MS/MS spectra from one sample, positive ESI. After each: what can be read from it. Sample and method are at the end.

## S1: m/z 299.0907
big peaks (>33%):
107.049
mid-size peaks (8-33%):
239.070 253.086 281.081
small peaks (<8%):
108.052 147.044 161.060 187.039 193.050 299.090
The ion is C17H15O5+. RT 3.5 min.
Peak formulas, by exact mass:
107.049: C7H7O+
193.050: C10H9O4+
239.070: C15H11O3+ loss of C2H4O2
253.086: C16H13O3+ loss of CH2O2
281.081: C17H13O4+ loss of H2O
299.090: C17H15O5+ (precursor)

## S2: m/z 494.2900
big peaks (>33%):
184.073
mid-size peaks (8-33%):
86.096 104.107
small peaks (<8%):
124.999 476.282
Best formula C30H39NO5 as [M+H]+; not identified further. RT 3.6 min.
Peak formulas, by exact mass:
86.096: C5H12N+
104.107: C5H14NO+
184.073: C9H12O4+•
476.282: C30H38NO4+ loss of H2O

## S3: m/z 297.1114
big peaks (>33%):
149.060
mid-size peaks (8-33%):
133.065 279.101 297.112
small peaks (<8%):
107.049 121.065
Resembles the [M+H-H2O]+ spectrum of Enterolactone (O=C1OCC(Cc2cccc(O)c2)C1Cc1cccc(O)c1, m/z 281.1172); the precursor differs by +O. (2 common, 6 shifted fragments) Ion formula C18H17O4+. Reads as an extra oxygen (hydroxylated or oxidized form). The formula is firmer than the structure. RT 3.6 min.
Peak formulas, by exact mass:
107.049: C7H7O+
121.065: C8H9O+
133.065: C9H9O+
149.060: C9H9O2+
279.101: C18H15O3+ loss of H2O
297.112: C18H17O4+ (precursor)

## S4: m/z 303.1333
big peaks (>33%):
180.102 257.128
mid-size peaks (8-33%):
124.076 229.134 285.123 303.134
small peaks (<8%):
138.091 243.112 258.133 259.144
C16H19N2O4+; most likely C16H18N2O4 as [M+H]+. No structure assigned. RT 3.6 min.
Peak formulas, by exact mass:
124.076: C7H10NO+
180.102: C10H14NO2+
229.134: C14H17N2O+ loss of C2H2O3
243.112: C14H15N2O2+ loss of C2H4O2
257.128: C15H17N2O2+ loss of CH2O2
285.123: C16H17N2O3+ loss of H2O
303.134: C16H19N2O4+ (precursor)
Structure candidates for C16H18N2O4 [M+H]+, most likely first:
C=CC1=C(C)C(=CC2=C(C)C(CCC(=O)O)C(=O)N2)NC1=O 0.17
something else 0.83

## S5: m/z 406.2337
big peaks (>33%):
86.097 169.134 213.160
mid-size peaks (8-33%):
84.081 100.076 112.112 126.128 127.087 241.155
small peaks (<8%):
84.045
C21H32N3O5+; most likely C21H31N3O5 as [M+H]+. No structure assigned. RT 3.5 min.
Peak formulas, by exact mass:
84.045: C4H6NO+
84.081: C5H10N+
86.097: C5H12N+
100.076: C5H10NO+
112.112: C7H14N+
126.128: C8H16N+
127.087: C6H11N2O+
169.134: C9H17N2O+
213.160: C11H21N2O2+
241.155: C12H21N2O3+

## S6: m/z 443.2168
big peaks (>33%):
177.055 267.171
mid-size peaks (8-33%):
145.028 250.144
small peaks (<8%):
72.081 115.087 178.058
The ion is C24H31N2O6+. Likely class: Cinnamic acids and derivatives. RT 3.6 min.
Peak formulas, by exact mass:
72.081: C4H10N+
145.028: C9H5O2+
177.055: C10H9O3+
250.144: C14H20NO3+
267.171: C14H23N2O3+

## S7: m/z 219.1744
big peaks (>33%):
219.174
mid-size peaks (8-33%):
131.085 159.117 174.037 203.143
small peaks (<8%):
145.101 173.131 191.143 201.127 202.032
The ion is C15H23O+. RT 3.4 min.
Peak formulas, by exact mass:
131.085: C10H11+ loss of C5H12O
145.101: C11H13+ loss of C4H10O
159.117: C12H15+ loss of C3H8O
191.143: C13H19O+ loss of C2H4
203.143: C14H19O+ loss of CH4
219.174: C15H23O+ (precursor)

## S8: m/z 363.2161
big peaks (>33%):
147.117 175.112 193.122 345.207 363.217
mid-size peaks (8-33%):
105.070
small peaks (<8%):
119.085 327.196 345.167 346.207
The ion is C21H31O5+. RT 3.7 min.
Peak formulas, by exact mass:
105.070: C8H9+
119.085: C9H11+
147.117: C11H15+
175.112: C12H15O+
193.122: C12H17O2+
327.196: C21H27O3+ loss of 2 H2O
345.207: C21H29O4+ loss of H2O
363.217: C21H31O5+ (precursor)
Structure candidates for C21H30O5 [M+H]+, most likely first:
Poststerone, CC(=O)C1CCC2(O)C3=CC(=O)C4CC(O)C(O)CC4(C)C3CCC12C 0.12
Chaetopenoid D, CCC(C=CC=CC(=O)OC1C=CC2=CC(O)C(O)CC2(C)C1C)CO 0.11
something else 0.77

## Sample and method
Source: Mus musculus
Instrument: Q Exactive
Social defeat: SD
Material: feces
Setting: normal light:dark cycle
Latitude and longitude as deposited: 40.10 N, 107.25 W
Treatment: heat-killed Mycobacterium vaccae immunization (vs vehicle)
Strain: C57BL/6N
Time: day 62
Method: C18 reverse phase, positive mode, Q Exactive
Data set: ONR Primary - Stool
